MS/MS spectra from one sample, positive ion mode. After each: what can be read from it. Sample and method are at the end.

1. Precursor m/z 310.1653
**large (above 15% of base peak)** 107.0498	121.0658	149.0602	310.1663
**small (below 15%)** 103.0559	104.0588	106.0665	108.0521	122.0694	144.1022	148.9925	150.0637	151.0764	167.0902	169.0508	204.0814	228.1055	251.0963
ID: Composition C16H24NO5+; not identified further. (p = 0.96). Observed at 2.2 min. Collision energy 15.
Peaks: 107.0498 C7H7O+; 121.0658 C8H9O+; 144.1022 C7H14NO2+; 149.0602 C9H9O2+; 167.0902 C6H15O5+; 310.1663 C16H24NO5+ precursor

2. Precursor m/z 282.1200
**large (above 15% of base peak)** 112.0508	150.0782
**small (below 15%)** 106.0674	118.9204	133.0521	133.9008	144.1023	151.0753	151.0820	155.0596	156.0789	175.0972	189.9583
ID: Composition C11H16N5O4+; not identified further. Likely class: Purine nucleosides. (p = 1.00). Observed at 0.8 min. Collision energy 15.
Peaks: 112.0508 C4H6N3O+; 150.0782 C6H8N5+

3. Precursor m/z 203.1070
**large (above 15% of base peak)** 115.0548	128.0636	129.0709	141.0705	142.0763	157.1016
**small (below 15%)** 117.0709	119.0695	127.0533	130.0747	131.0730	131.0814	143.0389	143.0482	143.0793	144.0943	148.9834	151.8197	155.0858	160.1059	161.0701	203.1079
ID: Composition C13H15O2+; not identified further. (p = 1.00). Observed at 3.1 min. Collision energy 15.
Peaks: 115.0548 C9H7+; 117.0709 C9H9+; 127.0533 C10H7+; 129.0709 C10H9+; 141.0705 C11H9+; 143.0482 C10H7O+; 155.0858 C12H11+; 157.1016 C12H13+; 203.1079 C13H15O2+ precursor

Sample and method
MS platform: Waters SYNAPT G2-S
